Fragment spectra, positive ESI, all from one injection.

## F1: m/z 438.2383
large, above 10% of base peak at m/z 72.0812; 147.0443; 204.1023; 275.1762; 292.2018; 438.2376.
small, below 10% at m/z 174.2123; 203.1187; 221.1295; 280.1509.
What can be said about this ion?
Level 3: C25H31N3O4 | [M+H]+ | Dicoumaroyl Spermidine or isomer | C(CNCCCCNC(=O)C=Cc1ccc(O)cc1)CNC(=O)C=Cc1ccc(O)cc1. (Benzenoids > Benzene and substituted derivatives). RT 3.0 min.
Peaks:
  72.0812 C4H10N+
  147.0443 C9H7O2+
  203.1187 C12H15N2O+
  204.1023 C12H14NO2+
  221.1295 C12H17N2O2+
  275.1762 C16H23N2O2+
  292.2018 C16H26N3O2+
  438.2376 C25H32N3O4+ (precursor)

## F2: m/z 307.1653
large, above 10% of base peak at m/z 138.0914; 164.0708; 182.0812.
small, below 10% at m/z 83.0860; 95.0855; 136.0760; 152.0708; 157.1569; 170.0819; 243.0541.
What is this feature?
Composition C16H23N2O4+; not identified further. RT 3.0 min.
Peaks:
  83.0860 C6H11+
  95.0855 C7H11+
  136.0760 C8H10NO+
  138.0914 C8H12NO+
  152.0708 C8H10NO2+
  164.0708 C9H10NO2+
  170.0819 C8H12NO3+
  182.0812 C9H12NO3+

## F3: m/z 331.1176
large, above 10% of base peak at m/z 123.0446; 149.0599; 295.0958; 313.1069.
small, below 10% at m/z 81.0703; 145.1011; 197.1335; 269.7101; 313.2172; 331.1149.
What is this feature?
C18H19O6+; most likely C18H18O6 as [M+H]+. No structure assigned. Class: Furanoid lignans. RT 3.0 min.
Peaks:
  123.0446 C7H7O2+
  145.1011 C11H13+
  149.0599 C9H9O2+
  295.0958 C18H15O4+
  313.1069 C18H17O5+
  331.1149 C18H19O6+ (precursor)
Candidates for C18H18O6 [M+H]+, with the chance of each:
  3,4-bis[(3,4-dihydroxyphenyl)methyl]oxolan-2-one, O=C1OCC(Cc2ccc(O)c(O)c2)C1Cc1ccc(O)c(O)c1 (13%)
  O=C1OCC(Cc2cc(O)cc(O)c2)C1Cc1cc(O)cc(O)c1 (in silico) (6%)
  none of these (81%)

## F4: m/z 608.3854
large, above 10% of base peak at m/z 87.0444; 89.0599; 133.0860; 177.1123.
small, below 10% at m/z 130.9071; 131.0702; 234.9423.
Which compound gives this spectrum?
HO-PEG13-OH, OCCOCCOCCOCCOCCOCCOCCOCCOCCOCCOCCOCCOCCO; C26H54O14, [M+NH4]+. No standard was run. Class: Organooxygen compounds. RT 3.0 min.
Peaks:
  87.0444 C4H7O2+
  89.0599 C4H9O2+ from *CCOCCO
  133.0860 C6H13O3+ from *CCOCCOCCO
  177.1123 C8H17O4+ from *CCOCCOCCOCCO
Candidates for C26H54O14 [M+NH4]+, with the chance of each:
  HO-PEG13-OH, OCCOCCOCCOCCOCCOCCOCCOCCOCCOCCOCCOCCOCCO (97%)
  none of these (3%)

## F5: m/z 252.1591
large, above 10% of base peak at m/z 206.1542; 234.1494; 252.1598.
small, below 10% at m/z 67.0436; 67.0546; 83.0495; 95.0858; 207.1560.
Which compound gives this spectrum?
C14H22NO3+; most likely C14H21NO3 as [M+H]+. No structure assigned. RT 3.0 min.
Peaks:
  67.0546 C5H7+
  83.0495 C5H7O+
  95.0858 C7H11+
  206.1542 C13H20NO+
  234.1494 C14H20NO2+
  252.1598 C14H22NO3+ (precursor)
Candidates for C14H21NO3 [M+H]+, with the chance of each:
  CC(C)CC(NCCc1ccc(O)cc1)C(=O)O (10%)
  8-(5-hydroxy-6-methyl-2-pyridinyl)octanoic acid, Cc1nc(CCCCCCCC(=O)O)ccc1O (6%)
  2-[(2-hydroxy-2-phenylethyl)amino]-4-methylpentanoic acid, CC(C)CC(NCC(O)c1ccccc1)C(=O)O (5%)
  none of these (79%)

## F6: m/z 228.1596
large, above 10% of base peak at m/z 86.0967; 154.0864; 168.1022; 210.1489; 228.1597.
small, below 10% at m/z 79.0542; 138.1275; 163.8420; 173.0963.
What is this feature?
Composition C12H22NO3+; not identified further. RT 3.1 min.
Peaks:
  79.0542 C6H7+
  86.0967 C5H12N+
  138.1275 C9H16N+
  154.0864 C8H12NO2+
  168.1022 C9H14NO2+
  210.1489 C12H20NO2+
  228.1597 C12H22NO3+ (precursor)

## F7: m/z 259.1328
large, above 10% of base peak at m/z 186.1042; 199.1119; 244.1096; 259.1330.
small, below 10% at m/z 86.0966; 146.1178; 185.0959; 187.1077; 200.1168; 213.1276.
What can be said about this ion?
Composition C16H19O3+; not identified further. RT 3.1 min.
Peaks:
  186.1042 C13H14O+•
  199.1119 C14H15O+
  244.1096 C15H16O3+•
  259.1330 C16H19O3+ (precursor)

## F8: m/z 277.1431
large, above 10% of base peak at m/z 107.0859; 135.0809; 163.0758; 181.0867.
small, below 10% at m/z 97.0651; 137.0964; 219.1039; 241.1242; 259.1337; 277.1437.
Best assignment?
C16H21O4+; most likely C16H20O4 as [M+H]+. No structure assigned. RT 3.1 min.
Peaks:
  97.0651 C6H9O+
  107.0859 C8H11+
  135.0809 C9H11O+
  137.0964 C9H13O+
  163.0758 C10H11O2+
  181.0867 C10H13O3+
  259.1337 C16H19O3+
  277.1437 C16H21O4+ (precursor)
Candidates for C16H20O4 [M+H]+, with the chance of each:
  CC1=C(C)C(=O)C(CCC2(C)CCC(=O)O2)=C(C)C1=O (16%)
  CC(=CCC1=C(C)C(=O)C(C)=C(C)C1=O)CCC(=O)O (9%)
  none of these (75%)

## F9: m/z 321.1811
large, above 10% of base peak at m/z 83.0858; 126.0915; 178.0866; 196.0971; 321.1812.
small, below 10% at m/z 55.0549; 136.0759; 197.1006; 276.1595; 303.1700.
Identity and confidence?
Ion formula probably C17H25N2O4+. RT 3.1 min.
Peaks:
  55.0549 C4H7+
  83.0858 C6H11+
  126.0915 C7H12NO+
  178.0866 C10H12NO2+
  196.0971 C10H14NO3+
  303.1700 C17H23N2O3+
  321.1812 C17H25N2O4+ (precursor)

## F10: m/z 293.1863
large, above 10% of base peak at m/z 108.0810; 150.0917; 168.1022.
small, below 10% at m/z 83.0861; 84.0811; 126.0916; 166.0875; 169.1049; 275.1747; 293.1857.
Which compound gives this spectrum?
Composition C16H25N2O3+; not identified further. RT 3.1 min.
Peaks:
  108.0810 C7H10N+
  126.0916 C7H12NO+
  150.0917 C9H12NO+
  168.1022 C9H14NO2+
  293.1857 C16H25N2O3+ (precursor)

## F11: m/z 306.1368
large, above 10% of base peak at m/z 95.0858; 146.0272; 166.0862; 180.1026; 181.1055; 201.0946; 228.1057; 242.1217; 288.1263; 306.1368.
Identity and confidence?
C13H24NO5S+; most likely C13H23NO5S as [M+H]+. No structure assigned. Class: Carboxylic acids and derivatives. RT 3.2 min.
Peaks:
  95.0858 C7H11+
  146.0272 C5H8NO2S+
  166.0862 C9H12NO2+
  180.1026 C10H14NO2+
  201.0946 C10H17O2S+
  228.1057 C11H18NO2S+
  242.1217 C12H20NO2S+
  288.1263 C13H22NO4S+
  306.1368 C13H24NO5S+ (precursor)

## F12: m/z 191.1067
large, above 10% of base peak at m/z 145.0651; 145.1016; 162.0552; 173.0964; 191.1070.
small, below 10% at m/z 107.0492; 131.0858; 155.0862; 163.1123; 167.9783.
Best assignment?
Composition C12H15O2+; not identified further. RT 3.2 min.
Peaks:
  107.0492 C7H7O+
  131.0858 C10H11+
  145.0651 C10H9O+
  145.1016 C11H13+
  155.0862 C12H11+
  163.1123 C11H15O+
  173.0964 C12H13O+
  191.1070 C12H15O2+ (precursor)

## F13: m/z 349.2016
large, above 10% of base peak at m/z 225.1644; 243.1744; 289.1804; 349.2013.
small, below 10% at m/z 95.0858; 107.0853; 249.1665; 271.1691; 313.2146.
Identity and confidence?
C20H29O5+; most likely C20H28O5 as [M+H]+. No structure assigned. RT 3.2 min.
Peaks:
  95.0858 C7H11+
  107.0853 C8H11+
  225.1644 C17H21+
  243.1744 C17H23O+
  271.1691 C18H23O2+
  289.1804 C18H25O3+
  349.2013 C20H29O5+ (precursor)
Candidates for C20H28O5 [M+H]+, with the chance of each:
  Gibberellin A53, C=C1CC23CC1(O)CCC2C1(C)CCCC(C)(C(=O)O)C1C3C(=O)O (18%)
  CC(=O)OC1CCC2(C)C(C1)CC1OC3OC(=O)C4(C)CCC2C1C34 (7%)
  none of these (75%)

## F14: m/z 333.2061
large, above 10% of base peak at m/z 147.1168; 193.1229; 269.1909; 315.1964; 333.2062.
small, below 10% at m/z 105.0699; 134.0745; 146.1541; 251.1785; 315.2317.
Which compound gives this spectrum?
Composition C20H29O4+; not identified further. RT 3.2 min.
Peaks:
  105.0699 C8H9+
  147.1168 C11H15+
  193.1229 C12H17O2+
  269.1909 C19H25O+
  315.1964 C20H27O3+
  333.2062 C20H29O4+ (precursor)

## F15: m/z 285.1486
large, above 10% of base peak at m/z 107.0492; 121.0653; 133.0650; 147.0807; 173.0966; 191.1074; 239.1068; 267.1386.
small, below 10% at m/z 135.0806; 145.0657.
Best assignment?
Composition C18H21O3+; not identified further. RT 3.2 min.
Peaks:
  107.0492 C7H7O+
  121.0653 C8H9O+
  133.0650 C9H9O+
  135.0806 C9H11O+
  145.0657 C10H9O+
  147.0807 C10H11O+
  173.0966 C12H13O+
  191.1074 C12H15O2+
  239.1068 C16H15O2+
  267.1386 C18H19O2+

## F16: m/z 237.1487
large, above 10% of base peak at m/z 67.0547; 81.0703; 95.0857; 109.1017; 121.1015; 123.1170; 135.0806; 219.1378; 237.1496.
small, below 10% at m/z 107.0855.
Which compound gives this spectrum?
Composition C14H21O3+; not identified further. RT 3.2 min.
Peaks:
  67.0547 C5H7+
  81.0703 C6H9+
  95.0857 C7H11+
  107.0855 C8H11+
  109.1017 C8H13+
  121.1015 C9H13+
  123.1170 C9H15+
  135.0806 C9H11O+
  219.1378 C14H19O2+
  237.1496 C14H21O3+ (precursor)

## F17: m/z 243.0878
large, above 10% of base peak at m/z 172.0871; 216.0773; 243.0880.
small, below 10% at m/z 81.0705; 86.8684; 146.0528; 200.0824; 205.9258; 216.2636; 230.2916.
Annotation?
lumichrome, Cc1cc2nc3[nH]c(=O)[nH]c(=O)c3nc2cc1C; C12H10N4O2, [M+H]+. No standard was run. Class: Pteridines and derivatives. RT 3.2 min.
Peaks:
  172.0871 C10H10N3+
  200.0824 C11H10N3O+
  216.0773 C11H10N3O2+
  243.0880 C12H11N4O2+ (precursor)
Candidates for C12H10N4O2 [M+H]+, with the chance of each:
  lumichrome, Cc1cc2nc3[nH]c(=O)[nH]c(=O)c3nc2cc1C (92%)
  none of these (8%)

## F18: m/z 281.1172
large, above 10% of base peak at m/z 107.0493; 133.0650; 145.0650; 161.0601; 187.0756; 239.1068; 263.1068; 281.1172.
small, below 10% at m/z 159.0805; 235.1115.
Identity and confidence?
Composition C18H17O3+; not identified further. RT 3.3 min.
Peaks:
  107.0493 C7H7O+
  133.0650 C9H9O+
  145.0650 C10H9O+
  159.0805 C11H11O+
  161.0601 C10H9O2+
  187.0756 C12H11O2+
  239.1068 C16H15O2+
  263.1068 C18H15O2+
  281.1172 C18H17O3+ (precursor)

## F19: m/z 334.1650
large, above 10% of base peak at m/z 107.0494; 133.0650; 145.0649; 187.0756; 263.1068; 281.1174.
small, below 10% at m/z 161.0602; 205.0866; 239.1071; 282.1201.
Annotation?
Composition C18H24NO5+; not identified further. RT 3.3 min.
Peaks:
  107.0494 C7H7O+
  133.0650 C9H9O+
  145.0649 C10H9O+
  161.0602 C10H9O2+
  187.0756 C12H11O2+
  205.0866 C12H13O3+
  239.1071 C16H15O2+
  263.1068 C18H15O2+
  281.1174 C18H17O3+

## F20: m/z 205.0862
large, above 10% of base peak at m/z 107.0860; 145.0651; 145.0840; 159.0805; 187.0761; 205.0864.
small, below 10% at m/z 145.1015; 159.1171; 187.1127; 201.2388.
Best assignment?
Composition C12H13O3+; not identified further. RT 3.3 min.
Peaks:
  107.0860 C8H11+
  145.0651 C10H9O+
  159.0805 C11H11O+
  187.0761 C12H11O2+
  205.0864 C12H13O3+ (precursor)
Candidates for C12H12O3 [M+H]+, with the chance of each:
  3-(3-oxo-1,2-dihydroinden-5-yl)propanoic acid, O=C(O)CCc1ccc2c(c1)C(=O)CC2 (4%)
  2-(6-methyl-3-oxo-1,2-dihydroinden-1-yl)acetic acid, Cc1ccc2c(c1)C(CC(=O)O)CC2=O (4%)
  2-(5-methyl-3-oxo-1,2-dihydroinden-1-yl)acetic acid, Cc1ccc2c(c1)C(=O)CC2CC(=O)O (3%)
  none of these (89%)

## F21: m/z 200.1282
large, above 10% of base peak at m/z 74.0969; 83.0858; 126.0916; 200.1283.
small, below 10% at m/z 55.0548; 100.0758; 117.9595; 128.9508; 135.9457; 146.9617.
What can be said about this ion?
Composition C10H18NO3+; not identified further. RT 3.3 min.
Peaks:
  55.0548 C4H7+
  74.0969 C4H12N+
  83.0858 C6H11+
  126.0916 C7H12NO+
  200.1283 C10H18NO3+ (precursor)

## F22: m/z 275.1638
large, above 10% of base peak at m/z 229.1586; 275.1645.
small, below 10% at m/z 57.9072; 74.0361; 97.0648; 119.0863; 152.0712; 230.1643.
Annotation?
Ion formula probably C17H23O3+. RT 3.4 min.
Peaks:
  97.0648 C6H9O+
  119.0863 C9H11+
  229.1586 C16H21O+
  275.1645 C17H23O3+ (precursor)

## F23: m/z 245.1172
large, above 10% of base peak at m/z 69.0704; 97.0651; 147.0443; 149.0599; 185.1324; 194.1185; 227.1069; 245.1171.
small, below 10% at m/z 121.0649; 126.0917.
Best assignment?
Composition C15H17O3+; not identified further. RT 3.4 min.
Peaks:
  69.0704 C5H9+
  97.0651 C6H9O+
  121.0649 C8H9O+
  147.0443 C9H7O2+
  149.0599 C9H9O2+
  227.1069 C15H15O2+
  245.1171 C15H17O3+ (precursor)

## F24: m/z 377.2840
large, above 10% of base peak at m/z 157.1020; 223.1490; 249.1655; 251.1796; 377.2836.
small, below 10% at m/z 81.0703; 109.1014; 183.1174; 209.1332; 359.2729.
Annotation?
Composition C27H37O+; not identified further. Class: Steroids and steroid derivatives. RT 3.4 min.
Peaks:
  81.0703 C6H9+
  109.1014 C8H13+
  157.1020 C12H13+
  183.1174 C14H15+
  209.1332 C16H17+
  223.1490 C17H19+
  251.1796 C19H23+
  359.2729 C27H35+
  377.2836 C27H37O+ (precursor)

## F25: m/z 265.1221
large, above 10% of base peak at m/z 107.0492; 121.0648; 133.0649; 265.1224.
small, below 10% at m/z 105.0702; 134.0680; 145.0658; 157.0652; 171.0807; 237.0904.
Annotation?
Composition C18H17O2+; not identified further. RT 3.4 min.
Peaks:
  107.0492 C7H7O+
  121.0648 C8H9O+
  133.0649 C9H9O+
  157.0652 C11H9O+
  171.0807 C12H11O+
  265.1224 C18H17O2+ (precursor)

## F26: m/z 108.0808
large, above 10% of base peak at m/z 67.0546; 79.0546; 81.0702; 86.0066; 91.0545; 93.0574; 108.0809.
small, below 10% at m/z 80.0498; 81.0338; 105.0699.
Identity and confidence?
Composition C7H10N+; not identified further. RT 3.4 min.
Peaks:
  67.0546 C5H7+
  79.0546 C6H7+
  80.0498 C5H6N+
  81.0702 C6H9+
  91.0545 C7H7+
  93.0574 C6H7N+•
  108.0809 C7H10N+ (precursor)

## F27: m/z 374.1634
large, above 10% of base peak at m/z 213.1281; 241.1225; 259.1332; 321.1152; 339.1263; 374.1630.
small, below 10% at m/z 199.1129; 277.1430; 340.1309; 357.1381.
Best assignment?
C17H28NO6S+; most likely C17H24O6S as [M+NH4]+. No structure assigned. RT 3.5 min.
Peaks:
  199.1129 C14H15O+
  213.1281 C15H17O+
  241.1225 C16H17O2+
  259.1332 C16H19O3+
  277.1430 C16H21O4+
  321.1152 C17H21O4S+
  339.1263 C17H23O5S+
  357.1381 C17H25O6S+
  374.1630 C17H28NO6S+ (precursor)

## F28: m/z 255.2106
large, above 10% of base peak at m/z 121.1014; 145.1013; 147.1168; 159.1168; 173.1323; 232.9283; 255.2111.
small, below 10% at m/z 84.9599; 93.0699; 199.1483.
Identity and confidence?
Composition C19H27+; not identified further. RT 3.5 min.
Peaks:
  93.0699 C7H9+
  121.1014 C9H13+
  145.1013 C11H13+
  147.1168 C11H15+
  159.1168 C12H15+
  173.1323 C13H17+
  199.1483 C15H19+
  255.2111 C19H27+ (precursor)
Candidates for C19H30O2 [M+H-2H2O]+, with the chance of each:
  CC12C=CCC1C1C(O)CC3CC(O)CCC3(C)C1CC2 (8%)
  CC12C=CC3C(CCC4CC(O)CCC43C)C1CCC2O (5%)
  Cetadiol, CC12CCC3C(CC=C4CC(O)CCC43C)C1CC(O)C2 (3%)
  none of these (84%)

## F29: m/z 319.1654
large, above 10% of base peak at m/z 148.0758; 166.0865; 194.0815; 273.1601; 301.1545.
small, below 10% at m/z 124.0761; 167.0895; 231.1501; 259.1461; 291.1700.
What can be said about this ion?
C17H23N2O4+; most likely C17H22N2O4 as [M+H]+. No structure assigned. RT 3.5 min.
Peaks:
  148.0758 C9H10NO+
  166.0865 C9H12NO2+
  194.0815 C10H12NO3+
  273.1601 C16H21N2O2+
  301.1545 C17H21N2O3+

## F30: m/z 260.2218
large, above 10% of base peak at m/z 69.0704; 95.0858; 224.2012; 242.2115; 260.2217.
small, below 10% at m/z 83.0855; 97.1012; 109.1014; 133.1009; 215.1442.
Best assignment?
C14H30NO3+; most likely C14H29NO3 as [M+H]+. No structure assigned. Class: Fatty Acyls. RT 3.5 min.
Peaks:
  69.0704 C5H9+
  83.0855 C6H11+
  95.0858 C7H11+
  97.1012 C7H13+
  109.1014 C8H13+
  133.1009 C10H13+
  224.2012 C14H26NO+
  242.2115 C14H28NO2+
  260.2217 C14H30NO3+ (precursor)

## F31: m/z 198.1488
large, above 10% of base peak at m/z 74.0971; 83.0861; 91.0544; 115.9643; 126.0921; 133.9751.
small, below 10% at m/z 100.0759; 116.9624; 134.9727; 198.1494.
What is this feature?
Composition C11H20NO2+; not identified further. RT 3.6 min.
Peaks:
  74.0971 C4H12N+
  83.0861 C6H11+
  91.0544 C7H7+
  100.0759 C5H10NO+
  126.0921 C7H12NO+
  198.1494 C11H20NO2+ (precursor)

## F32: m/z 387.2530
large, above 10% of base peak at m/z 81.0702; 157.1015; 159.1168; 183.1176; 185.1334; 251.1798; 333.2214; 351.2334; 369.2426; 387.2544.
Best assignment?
Composition C24H35O4+; not identified further. Class: Steroids and steroid derivatives. RT 3.6 min.
Peaks:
  81.0702 C6H9+
  157.1015 C12H13+
  159.1168 C12H15+
  183.1176 C14H15+
  185.1334 C14H17+
  251.1798 C19H23+
  333.2214 C24H29O+
  351.2334 C24H31O2+
  369.2426 C24H33O3+
  387.2544 C24H35O4+ (precursor)

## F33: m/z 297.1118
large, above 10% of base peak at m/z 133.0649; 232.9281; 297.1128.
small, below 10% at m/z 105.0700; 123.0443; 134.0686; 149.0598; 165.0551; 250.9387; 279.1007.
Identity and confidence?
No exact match. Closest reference: Enterolactone, O=C1OCC(Cc2cccc(O)c2)C1Cc1cccc(O)c1 ([M+H-H2O]+ 281.1172), shifted by +15.9949 (+O). That gives C18H17O4+. Most simply an extra oxygen (hydroxylated or oxidized form), position undetermined. The scaffold is a hypothesis. RT 3.6 min.
Peaks:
  105.0700 C8H9+
  123.0443 C7H7O2+
  133.0649 C9H9O+
  149.0598 C9H9O2+
  165.0551 C9H9O3+
  297.1128 C18H17O4+ (precursor)

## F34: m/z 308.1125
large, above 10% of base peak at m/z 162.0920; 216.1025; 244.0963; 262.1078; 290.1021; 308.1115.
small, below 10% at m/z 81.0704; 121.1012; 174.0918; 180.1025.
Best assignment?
C15H18NO6+; most likely C15H17NO6 as [M+H]+. No structure assigned. RT 3.6 min.
Peaks:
  81.0704 C6H9+
  121.1012 C9H13+
  162.0920 C10H12NO+
  174.0918 C11H12NO+
  180.1025 C10H14NO2+
  216.1025 C13H14NO2+
  244.0963 C14H14NO3+
  262.1078 C14H16NO4+
  290.1021 C15H16NO5+
  308.1115 C15H18NO6+ (precursor)

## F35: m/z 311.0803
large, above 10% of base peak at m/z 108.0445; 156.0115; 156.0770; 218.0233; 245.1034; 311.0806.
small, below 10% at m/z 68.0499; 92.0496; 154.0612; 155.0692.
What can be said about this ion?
Putatively Sulfadimethoxine (C12H14N4O4S, [M+H]+): COc1cc(NS(=O)(=O)c2ccc(N)cc2)nc(OC)n1 Ambiguous: Sulfadoxine (COc1ncnc(NS(=O)(=O)c2ccc(N)cc2)c1OC) fits too. Class: Benzene and substituted derivatives. RT 3.7 min.
Peaks:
  92.0496 C6H6N+
  108.0445 C6H6NO+
  154.0612 C6H8N3O2+
  156.0115 C6H6NO2S+
  156.0770 C6H10N3O2+
  218.0233 C6H8N3O4S+
  245.1034 C12H13N4O2+
  311.0806 C12H15N4O4S+ (precursor)

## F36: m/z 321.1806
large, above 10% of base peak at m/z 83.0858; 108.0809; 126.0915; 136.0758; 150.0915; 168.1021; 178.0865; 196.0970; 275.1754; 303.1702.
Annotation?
C17H25N2O4+; most likely C17H24N2O4 as [M+H]+. No structure assigned. RT 3.7 min.
Peaks:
  83.0858 C6H11+
  108.0809 C7H10N+
  126.0915 C7H12NO+
  136.0758 C8H10NO+
  150.0915 C9H12NO+
  168.1021 C9H14NO2+
  178.0865 C10H12NO2+
  196.0970 C10H14NO3+
  275.1754 C16H23N2O2+
  303.1702 C17H23N2O3+

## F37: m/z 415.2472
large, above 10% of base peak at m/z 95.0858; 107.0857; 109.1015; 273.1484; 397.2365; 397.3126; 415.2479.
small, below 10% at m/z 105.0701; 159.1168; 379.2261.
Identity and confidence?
Ion formula probably C25H35O5+. RT 3.7 min.
Peaks:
  95.0858 C7H11+
  105.0701 C8H9+
  107.0857 C8H11+
  109.1015 C8H13+
  159.1168 C12H15+
  273.1484 C17H21O3+
  379.2261 C25H31O3+
  397.2365 C25H33O4+
  415.2479 C25H35O5+ (precursor)

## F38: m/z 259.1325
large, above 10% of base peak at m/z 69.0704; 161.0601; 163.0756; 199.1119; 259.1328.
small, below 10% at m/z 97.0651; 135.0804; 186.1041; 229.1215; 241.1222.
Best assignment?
Composition C16H19O3+; not identified further. RT 3.7 min.
Peaks:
  69.0704 C5H9+
  97.0651 C6H9O+
  135.0804 C9H11O+
  161.0601 C10H9O2+
  163.0756 C10H11O2+
  199.1119 C14H15O+
  241.1222 C16H17O2+
  259.1328 C16H19O3+ (precursor)

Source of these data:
Species: Rattus norvegicus
Instrument: Q Exactive
Preparation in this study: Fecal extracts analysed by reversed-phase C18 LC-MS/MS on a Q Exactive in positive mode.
Material: feces
Setting: normal light-dark cycle
Treatment: control diet
Project: ONR Primary - Rat - fecal
Keywords: ONR, Stool, metabolomics, sleep, GNPS
